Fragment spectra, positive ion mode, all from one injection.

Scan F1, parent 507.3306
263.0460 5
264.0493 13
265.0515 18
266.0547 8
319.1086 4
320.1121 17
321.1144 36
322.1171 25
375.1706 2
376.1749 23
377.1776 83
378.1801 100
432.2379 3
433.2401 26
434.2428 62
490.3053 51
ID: Not annotated. RT 5.9 min.

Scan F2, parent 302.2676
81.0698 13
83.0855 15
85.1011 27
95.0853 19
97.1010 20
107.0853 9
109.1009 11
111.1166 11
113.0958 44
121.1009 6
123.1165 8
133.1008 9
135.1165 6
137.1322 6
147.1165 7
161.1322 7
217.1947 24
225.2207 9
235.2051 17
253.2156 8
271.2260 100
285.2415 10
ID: The ion is C17H36NO3+. Confidence 1.00. RT 6.1 min.

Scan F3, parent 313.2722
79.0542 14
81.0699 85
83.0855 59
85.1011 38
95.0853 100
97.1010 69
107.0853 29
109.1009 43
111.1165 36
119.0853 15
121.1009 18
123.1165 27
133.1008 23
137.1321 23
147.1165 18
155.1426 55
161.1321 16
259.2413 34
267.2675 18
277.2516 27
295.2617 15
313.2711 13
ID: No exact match. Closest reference: FA 18:1;O2 ([M+H-H2O]+ 297.2424), shifted by +16.0313 (+CH4). That gives C19H37O3+. The scaffold is a hypothesis. RT 6.1 min.

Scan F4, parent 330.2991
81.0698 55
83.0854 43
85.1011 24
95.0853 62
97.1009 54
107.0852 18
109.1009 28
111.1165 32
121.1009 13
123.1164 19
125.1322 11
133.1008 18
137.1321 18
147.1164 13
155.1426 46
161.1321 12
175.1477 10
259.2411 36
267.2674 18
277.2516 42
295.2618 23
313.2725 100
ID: The ion is C19H40NO3+. Confidence 1.00. RT 6.1 min.

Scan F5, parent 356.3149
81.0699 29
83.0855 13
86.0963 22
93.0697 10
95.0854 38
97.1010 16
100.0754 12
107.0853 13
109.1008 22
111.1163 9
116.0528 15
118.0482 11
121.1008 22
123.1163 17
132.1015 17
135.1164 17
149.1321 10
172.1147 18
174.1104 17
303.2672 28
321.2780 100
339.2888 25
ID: The ion is C21H42NO3+. Confidence 1.00. RT 6.3 min.

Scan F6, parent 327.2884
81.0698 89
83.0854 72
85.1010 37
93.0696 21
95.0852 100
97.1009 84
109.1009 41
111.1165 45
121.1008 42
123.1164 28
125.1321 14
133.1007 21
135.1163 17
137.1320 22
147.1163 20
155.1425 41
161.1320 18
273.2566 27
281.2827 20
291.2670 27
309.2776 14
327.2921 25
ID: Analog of FA 20:2; mass difference +18.0106, +H2O. That gives C20H39O3+. Likely change: water added: a hydrated form, or a less dehydrated ion of the same compound. Treat the relationship as a lead only. RT 6.3 min.

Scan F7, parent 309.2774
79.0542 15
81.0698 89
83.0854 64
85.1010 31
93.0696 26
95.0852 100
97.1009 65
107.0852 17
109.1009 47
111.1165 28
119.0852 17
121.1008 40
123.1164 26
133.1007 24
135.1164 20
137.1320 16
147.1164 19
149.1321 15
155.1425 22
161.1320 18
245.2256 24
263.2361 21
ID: Assigned ions: 97.1009 C7H13+, 95.0852 C7H11+, 83.0854 C6H11+, 81.0698 C6H9+. The ion is C20H37O2+. Confidence 1.00. RT 6.3 min.

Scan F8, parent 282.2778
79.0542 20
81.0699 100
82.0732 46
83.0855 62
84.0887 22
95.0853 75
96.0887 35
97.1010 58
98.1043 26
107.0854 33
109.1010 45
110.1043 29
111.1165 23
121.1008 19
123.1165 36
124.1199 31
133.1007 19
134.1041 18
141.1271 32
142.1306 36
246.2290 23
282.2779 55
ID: The ion is C18H36NO+. Confidence 0.98. RT 6.4 min.

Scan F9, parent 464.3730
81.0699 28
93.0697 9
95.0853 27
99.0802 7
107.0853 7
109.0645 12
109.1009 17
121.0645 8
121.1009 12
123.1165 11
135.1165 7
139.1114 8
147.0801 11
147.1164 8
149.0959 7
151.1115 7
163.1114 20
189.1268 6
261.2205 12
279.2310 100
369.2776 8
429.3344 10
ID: Peaks explained: 279.2310 C18H31O2+, 163.1114 C11H15O+, 95.0853 C7H11+, 81.0699 C6H9+. Ion C28H50NO4+, likely [M+NH4]+ of C28H46O4; structure open. Confidence 0.94. RT 6.4 min.

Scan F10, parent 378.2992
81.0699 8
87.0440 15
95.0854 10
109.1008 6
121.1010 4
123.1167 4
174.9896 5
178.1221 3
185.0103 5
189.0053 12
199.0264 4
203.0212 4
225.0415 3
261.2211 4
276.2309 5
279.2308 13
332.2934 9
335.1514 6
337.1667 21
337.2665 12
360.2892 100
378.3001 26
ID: Main product ions: 360.2892 C23H38NO2+, 279.2308 C18H31O2+, 95.0854 C7H11+, 87.0440 C4H7O2+. The ion is C23H40NO3+. Confidence 0.98. RT 6.5 min.

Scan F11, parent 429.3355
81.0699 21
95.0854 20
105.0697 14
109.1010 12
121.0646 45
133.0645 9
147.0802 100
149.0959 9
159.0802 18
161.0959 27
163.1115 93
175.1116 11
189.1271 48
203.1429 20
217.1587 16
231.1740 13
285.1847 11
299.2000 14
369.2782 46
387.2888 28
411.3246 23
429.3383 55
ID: Unknown. RT 6.6 min.

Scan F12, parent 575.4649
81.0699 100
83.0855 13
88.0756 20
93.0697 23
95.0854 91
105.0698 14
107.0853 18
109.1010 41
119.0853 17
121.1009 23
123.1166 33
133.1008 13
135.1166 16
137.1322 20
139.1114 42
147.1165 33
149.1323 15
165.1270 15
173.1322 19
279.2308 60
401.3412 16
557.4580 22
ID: Unassigned. RT 6.6 min.

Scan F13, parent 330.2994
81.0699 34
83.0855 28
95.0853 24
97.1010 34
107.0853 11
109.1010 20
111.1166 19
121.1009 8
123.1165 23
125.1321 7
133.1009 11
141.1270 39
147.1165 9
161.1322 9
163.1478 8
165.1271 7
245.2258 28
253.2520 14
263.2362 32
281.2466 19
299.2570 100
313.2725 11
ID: The ion is C19H40NO3+. Confidence 1.00. RT 6.6 min.

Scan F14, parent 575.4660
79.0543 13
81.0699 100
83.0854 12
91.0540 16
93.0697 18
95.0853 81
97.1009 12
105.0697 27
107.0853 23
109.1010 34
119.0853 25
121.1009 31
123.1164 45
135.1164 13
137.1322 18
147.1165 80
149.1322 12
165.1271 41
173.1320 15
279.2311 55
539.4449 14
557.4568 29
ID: No annotation. RT 6.7 min.

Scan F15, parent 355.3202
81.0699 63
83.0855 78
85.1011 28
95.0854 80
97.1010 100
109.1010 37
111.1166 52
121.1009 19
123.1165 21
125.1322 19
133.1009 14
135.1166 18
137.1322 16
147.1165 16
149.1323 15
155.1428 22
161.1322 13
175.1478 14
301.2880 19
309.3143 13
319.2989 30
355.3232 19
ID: Level 3: related to the [M+H]+ ion of Lactobacillic acid, CCCCCCC1CC1CCCCCCCCCC(=O)O, with +C3H6O (+58.0419 Da). That gives C22H42O3 ([M+H]+). The link is tentative. RT 6.8 min.

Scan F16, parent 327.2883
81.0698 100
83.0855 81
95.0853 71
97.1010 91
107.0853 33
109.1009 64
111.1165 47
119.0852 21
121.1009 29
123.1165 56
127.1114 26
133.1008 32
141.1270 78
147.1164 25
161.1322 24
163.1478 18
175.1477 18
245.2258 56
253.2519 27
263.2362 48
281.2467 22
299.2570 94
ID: Peaks explained: 299.2570 C18H35O3+, 97.1010 C7H13+, 83.0855 C6H11+, 81.0698 C6H9+. The ion is C20H39O3+. Likely class: Fatty Acyls. Confidence 1.00. RT 6.8 min.

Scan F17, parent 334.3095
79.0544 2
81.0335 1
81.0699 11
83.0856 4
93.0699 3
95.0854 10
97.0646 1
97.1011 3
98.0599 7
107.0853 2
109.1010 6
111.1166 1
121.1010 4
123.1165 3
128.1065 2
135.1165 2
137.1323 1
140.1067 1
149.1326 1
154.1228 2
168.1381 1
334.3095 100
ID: Fragments: 109.1010 C8H13+, 98.0599 C5H8NO+, 95.0854 C7H11+, 81.0699 C6H9+. The ion is C22H40NO+. Confidence 1.00. RT 6.8 min.

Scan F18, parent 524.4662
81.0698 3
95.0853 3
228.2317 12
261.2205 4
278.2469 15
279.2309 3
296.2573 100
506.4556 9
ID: The ion is C32H62NO4+. Confidence 0.94. RT 7.0 min.

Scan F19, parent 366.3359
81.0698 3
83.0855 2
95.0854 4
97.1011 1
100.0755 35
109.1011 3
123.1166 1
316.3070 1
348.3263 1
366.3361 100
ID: The ion is C23H44NO2+. Confidence 0.98. RT 7.0 min.
Possible structures for C23H43NO2 [M+H]+ (probability): CCCCCC=CCC=CCCCCCCCCOC(=O)CCCCN (in silico), p=7%; CCCCCC=CCC=CCCCCCCCCNCCCCC(=O)O (in silico), p=6%; other, p=87%

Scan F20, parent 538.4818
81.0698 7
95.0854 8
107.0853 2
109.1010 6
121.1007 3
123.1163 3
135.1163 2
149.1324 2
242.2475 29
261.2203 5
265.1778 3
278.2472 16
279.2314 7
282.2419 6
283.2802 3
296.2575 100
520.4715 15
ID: Fragment formulas: 520.4715 C33H62NO3+, 296.2575 C18H34NO2+, 278.2472 C18H32NO+, 242.2475 C15H32NO+, 95.0854 C7H11+, 81.0698 C6H9+. The ion is C33H64NO4+. Confidence 0.96. RT 7.2 min.

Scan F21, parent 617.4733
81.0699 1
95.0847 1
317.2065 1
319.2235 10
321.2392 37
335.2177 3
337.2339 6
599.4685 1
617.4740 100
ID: Ion C36H66NaO6+, likely [M+Na]+ of C36H66O6; structure open. Likely class: Fatty Acyls. Confidence 0.95. RT 7.2 min.

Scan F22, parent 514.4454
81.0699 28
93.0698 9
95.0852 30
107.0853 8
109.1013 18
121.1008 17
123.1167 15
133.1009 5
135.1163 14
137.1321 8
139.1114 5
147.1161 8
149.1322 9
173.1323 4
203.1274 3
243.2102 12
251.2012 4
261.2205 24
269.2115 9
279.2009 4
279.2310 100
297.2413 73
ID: The ion is C30H60NO5+. Likely class: Fatty Acyls. Confidence 0.98. RT 7.4 min.

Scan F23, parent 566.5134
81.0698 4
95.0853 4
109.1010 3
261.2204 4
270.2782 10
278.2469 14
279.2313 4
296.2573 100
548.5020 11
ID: Fragment formulas: 548.5020 C35H66NO3+, 296.2573 C18H34NO2+, 278.2469 C18H32NO+, 270.2782 C17H36NO+. Tentative composition C35H68NO4+. Confidence 0.83. RT 7.4 min.

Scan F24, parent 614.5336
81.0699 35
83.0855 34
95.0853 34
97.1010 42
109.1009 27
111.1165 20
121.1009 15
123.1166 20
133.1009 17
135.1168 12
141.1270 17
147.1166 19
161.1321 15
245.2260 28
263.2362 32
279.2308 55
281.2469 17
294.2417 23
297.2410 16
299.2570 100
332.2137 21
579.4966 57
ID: The ion is C36H72NO6+. Confidence 0.98. RT 7.5 min.

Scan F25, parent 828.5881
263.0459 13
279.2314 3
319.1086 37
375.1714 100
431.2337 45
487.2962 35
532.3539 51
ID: No annotation. RT 7.5 min.

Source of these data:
Sample origin: Homo sapiens
Acquired on: Q Exactive
This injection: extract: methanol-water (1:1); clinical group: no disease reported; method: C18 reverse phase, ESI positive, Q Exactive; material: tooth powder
Dataset: phase2 1000 teeth
Keywords: Teeth, Stains
